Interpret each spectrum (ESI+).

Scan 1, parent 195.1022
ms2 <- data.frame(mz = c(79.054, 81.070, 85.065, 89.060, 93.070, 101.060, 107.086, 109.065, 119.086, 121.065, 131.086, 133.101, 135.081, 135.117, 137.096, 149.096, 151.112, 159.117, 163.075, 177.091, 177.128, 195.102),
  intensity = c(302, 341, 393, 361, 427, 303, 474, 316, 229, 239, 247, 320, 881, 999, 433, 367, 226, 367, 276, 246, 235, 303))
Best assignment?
Assigned ions: 137.096 C9H13O+, 135.081 C9H11O+, 107.086 C8H11+, 93.070 C7H9+. C11H15O3+; most likely C11H14O3 as [M+H]+. No structure assigned. (p = 0.91). tR 154 s.

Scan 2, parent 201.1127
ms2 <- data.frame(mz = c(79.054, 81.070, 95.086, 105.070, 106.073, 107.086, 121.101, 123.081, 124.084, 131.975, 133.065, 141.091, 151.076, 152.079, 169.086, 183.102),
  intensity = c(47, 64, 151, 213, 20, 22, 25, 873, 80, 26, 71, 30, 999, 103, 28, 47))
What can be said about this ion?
Fragment formulas: 151.076 C9H11O2+, 123.081 C8H11O+, 105.070 C8H9+, 95.086 C7H11+. C10H17O4+; most likely C10H16O4 as [M+H]+. No structure assigned. (p = 0.93). tR 157 s.
Candidates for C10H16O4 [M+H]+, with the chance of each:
- COC(=O)C1C(CC=O)CC(O)C1C, p=0.13
- COC(=O)C1CC2CCC1C(O)C2O, p=0.05
- 2-(4-methoxycarbonylcyclohexyl)acetic acid, COC(=O)C1CCC(CC(=O)O)CC1, p=0.04
- methyl 5-(5-oxooxolan-2-yl)pentanoate, COC(=O)CCCCC1CCC(=O)O1, p=0.03
- not listed, p=0.75

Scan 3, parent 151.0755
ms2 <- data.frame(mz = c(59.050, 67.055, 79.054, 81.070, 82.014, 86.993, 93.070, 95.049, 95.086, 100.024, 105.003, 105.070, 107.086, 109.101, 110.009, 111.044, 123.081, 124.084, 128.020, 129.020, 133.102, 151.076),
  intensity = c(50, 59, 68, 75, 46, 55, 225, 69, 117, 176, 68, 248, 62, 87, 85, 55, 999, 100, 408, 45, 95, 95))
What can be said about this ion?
Main product ions: 123.081 C8H11O+, 105.070 C8H9+, 95.086 C7H11+, 95.049 C6H7O+, 93.070 C7H9+, 81.070 C6H9+. Composition C9H11O2+; not identified further. (p = 0.96). tR 157 s.

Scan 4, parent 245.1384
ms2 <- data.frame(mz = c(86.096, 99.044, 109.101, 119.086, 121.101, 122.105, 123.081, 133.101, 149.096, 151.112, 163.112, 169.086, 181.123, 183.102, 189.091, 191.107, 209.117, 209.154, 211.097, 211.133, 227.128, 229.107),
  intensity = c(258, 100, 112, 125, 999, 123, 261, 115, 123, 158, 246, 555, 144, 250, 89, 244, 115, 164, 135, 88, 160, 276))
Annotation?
Fragment formulas: 229.107 C11H17O5+, 169.086 C9H13O3+, 121.101 C9H13+. Level 4: C12H20O5 | [M+H]+. tR 157 s.

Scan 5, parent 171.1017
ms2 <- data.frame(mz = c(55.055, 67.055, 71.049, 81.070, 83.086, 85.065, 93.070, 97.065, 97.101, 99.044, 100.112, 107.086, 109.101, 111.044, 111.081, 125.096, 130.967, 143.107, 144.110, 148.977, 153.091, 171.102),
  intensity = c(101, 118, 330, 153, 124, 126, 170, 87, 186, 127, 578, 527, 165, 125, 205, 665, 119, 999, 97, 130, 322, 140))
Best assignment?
C9H15O3+; most likely C9H14O3 as [M+H]+. No structure assigned. (p = 0.93). tR 158 s.

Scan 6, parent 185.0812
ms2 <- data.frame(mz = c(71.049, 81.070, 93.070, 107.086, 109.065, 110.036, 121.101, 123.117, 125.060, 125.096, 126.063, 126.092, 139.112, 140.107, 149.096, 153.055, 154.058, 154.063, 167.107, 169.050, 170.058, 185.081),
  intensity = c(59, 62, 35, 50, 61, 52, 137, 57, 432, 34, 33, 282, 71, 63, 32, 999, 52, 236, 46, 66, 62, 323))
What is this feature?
C9H13O4+; most likely C9H12O4 as [M+H]+. No structure assigned. (p = 0.99). tR 159 s.
Candidates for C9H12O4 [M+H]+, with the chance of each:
- 2,4,5-trimethoxyphenol, COc1cc(OC)c(OC)cc1O, p=0.20
- 3,4,5-Trimethoxyphenol, COc1cc(O)cc(OC)c1OC, p=0.08
- not listed, p=0.72

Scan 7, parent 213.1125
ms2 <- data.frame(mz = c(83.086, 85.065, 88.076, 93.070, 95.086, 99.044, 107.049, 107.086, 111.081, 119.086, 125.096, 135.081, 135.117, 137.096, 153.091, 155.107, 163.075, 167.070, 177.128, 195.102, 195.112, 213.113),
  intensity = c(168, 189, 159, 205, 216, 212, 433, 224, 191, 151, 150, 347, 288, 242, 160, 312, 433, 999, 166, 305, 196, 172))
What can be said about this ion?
Composition C11H17O4+; not identified further. Likely class: Phenols. (p = 1.00). tR 159 s.

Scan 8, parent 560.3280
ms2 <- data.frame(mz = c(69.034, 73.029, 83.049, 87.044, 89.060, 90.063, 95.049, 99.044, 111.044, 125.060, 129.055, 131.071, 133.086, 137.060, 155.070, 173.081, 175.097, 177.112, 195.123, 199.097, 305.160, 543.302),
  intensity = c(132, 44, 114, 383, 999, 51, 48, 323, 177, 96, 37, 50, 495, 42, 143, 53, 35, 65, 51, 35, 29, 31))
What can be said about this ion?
C24H50NO13+; most likely C24H46O13 as [M+NH4]+. No structure assigned. (p = 0.98). tR 160 s.

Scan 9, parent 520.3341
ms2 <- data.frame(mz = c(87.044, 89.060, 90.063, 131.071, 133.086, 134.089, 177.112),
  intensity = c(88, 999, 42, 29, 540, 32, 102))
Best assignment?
[M+NH4]+ of undecaethylene glycol (C22H46O12); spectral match. OCCOCCOCCOCCOCCOCCOCCOCCOCCOCCOCCO. (Organic oxygen compounds > Organooxygen compounds). tR 160 s.

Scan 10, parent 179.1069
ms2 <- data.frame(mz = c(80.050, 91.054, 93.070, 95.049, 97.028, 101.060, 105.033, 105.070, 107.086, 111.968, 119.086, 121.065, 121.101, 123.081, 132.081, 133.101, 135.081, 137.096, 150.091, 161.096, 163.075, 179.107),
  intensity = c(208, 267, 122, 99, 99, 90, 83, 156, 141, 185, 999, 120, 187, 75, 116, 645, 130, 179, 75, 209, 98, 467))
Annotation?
Composition C11H15O2+; not identified further. (p = 1.00). tR 161 s.

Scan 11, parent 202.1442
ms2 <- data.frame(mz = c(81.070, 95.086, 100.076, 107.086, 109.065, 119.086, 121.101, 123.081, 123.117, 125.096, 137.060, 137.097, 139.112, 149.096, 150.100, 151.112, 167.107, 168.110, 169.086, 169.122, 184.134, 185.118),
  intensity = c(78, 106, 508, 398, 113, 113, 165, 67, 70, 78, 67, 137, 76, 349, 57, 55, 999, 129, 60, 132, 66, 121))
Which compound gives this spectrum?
Fragments: 167.107 C10H15O2+, 107.086 C8H11+. Composition C10H20NO3+; not identified further. (p = 0.99). tR 162 s.

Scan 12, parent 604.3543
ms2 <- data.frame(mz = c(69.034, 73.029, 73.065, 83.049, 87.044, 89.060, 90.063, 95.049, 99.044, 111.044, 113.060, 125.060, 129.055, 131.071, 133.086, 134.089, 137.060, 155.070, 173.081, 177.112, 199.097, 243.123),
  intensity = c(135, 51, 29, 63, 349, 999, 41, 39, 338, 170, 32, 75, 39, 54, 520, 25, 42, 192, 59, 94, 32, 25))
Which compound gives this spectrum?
C26H54NO14+; most likely C26H50O14 as [M+NH4]+. No structure assigned. (p = 0.96). tR 163 s.

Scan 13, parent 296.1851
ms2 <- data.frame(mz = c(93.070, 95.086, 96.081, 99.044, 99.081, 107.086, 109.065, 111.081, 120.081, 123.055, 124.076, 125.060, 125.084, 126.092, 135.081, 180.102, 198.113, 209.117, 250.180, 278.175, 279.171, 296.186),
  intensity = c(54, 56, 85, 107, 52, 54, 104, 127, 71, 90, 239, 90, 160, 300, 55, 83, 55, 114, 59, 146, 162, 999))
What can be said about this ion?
Fragments: 278.175 C16H24NO3+, 209.117 C12H17O3+, 126.092 C7H12NO+, 124.076 C7H10NO+, 111.081 C7H11O+, 99.044 C5H7O2+. Composition C16H26NO4+; not identified further. (p = 0.90). tR 163 s.

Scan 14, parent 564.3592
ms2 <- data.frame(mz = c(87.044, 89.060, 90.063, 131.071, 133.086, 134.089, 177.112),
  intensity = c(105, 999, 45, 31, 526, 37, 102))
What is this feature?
Assigned ions: 133.086 C6H13O3+, 89.060 C4H9O2+, 87.044 C4H7O2+. [M+NH4]+, C24H50O13, OCCOCCOCCOCCOCCOCCOCCOCCOCCOCCOCCOCCO, dodecaethylene glycol [level 2]. (Organooxygen compounds). tR 165 s.

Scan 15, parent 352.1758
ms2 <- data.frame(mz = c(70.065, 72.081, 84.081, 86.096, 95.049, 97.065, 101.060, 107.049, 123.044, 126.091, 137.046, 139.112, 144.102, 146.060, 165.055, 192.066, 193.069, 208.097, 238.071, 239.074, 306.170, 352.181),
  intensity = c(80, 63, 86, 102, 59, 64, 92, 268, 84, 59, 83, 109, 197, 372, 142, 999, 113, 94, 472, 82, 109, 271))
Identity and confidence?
Assigned ions: 238.071 C11H12NO5+, 192.066 C10H10NO3+, 146.060 C9H8NO+, 107.049 C7H7O+. C18H26NO6+; most likely C18H25NO6 as [M+H]+. No structure assigned. Likely class: Carboxylic acids and derivatives. (p = 0.93). tR 165 s.

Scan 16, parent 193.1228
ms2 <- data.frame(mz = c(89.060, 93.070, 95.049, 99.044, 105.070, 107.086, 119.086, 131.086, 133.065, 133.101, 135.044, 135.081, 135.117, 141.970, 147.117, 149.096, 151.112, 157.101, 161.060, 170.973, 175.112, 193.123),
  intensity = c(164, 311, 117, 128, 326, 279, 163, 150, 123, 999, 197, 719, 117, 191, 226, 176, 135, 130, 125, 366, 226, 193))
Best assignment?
Composition C12H17O2+; not identified further. (p = 0.92). tR 165 s.

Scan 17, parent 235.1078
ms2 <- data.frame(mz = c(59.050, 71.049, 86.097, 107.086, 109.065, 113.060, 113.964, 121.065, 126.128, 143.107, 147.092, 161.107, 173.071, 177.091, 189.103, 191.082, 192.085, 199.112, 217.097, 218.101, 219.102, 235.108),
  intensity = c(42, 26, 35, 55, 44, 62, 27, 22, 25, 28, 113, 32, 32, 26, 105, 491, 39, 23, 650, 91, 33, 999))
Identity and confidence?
Composition C12H15N2O3+; not identified further. (p = 1.00). tR 166 s.

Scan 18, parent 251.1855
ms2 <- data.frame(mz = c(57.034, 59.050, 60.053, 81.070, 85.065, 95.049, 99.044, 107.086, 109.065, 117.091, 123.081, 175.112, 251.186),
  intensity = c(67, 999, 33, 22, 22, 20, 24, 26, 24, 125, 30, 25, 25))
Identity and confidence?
C12H27O5+; most likely C12H26O5 as [M+H]+. No structure assigned. Likely class: Organooxygen compounds. (p = 0.98). tR 166 s.
Candidates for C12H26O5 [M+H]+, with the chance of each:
- Tetrapropylene glycol, CC(O)COC(C)COC(C)COC(C)CO, p=0.48
- CC(O)COCC(C)OC(C)COCC(C)O, p=0.05
- 1-[2-[2-(2-hydroxypropoxy)propoxy]propoxy]propan-2-ol, CC(O)COCC(C)OCC(C)OCC(C)O, p=0.04
- CC(O)COC(C)COCC(C)OCC(C)O, p=0.04
- not listed, p=0.39

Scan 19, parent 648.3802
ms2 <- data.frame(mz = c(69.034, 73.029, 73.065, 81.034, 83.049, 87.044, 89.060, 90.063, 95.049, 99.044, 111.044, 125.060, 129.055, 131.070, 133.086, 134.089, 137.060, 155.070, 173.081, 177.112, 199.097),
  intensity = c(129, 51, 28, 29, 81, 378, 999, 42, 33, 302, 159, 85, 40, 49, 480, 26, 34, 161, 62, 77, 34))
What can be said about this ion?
C28H58NO15+; most likely C28H54O15 as [M+NH4]+. No structure assigned. (p = 0.96). tR 167 s.
Candidates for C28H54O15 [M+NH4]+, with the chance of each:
- OCCOCCOCCOCCOCCOCCOC1COC2C(OCCOCCOCCOCCOCCO)COC12 (in silico), p=0.14
- not listed, p=0.86

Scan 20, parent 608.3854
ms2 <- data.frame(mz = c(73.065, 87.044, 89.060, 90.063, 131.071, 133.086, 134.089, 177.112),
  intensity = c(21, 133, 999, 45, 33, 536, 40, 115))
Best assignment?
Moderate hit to HO-PEG13-OH, O(CCOCCO)CCOCCOCCOCCOCCOCCOCCOCCOCCOCCOCCO; C26H54O14 as [M+NH4]+. The formula is firmer than the structure. tR 168 s.
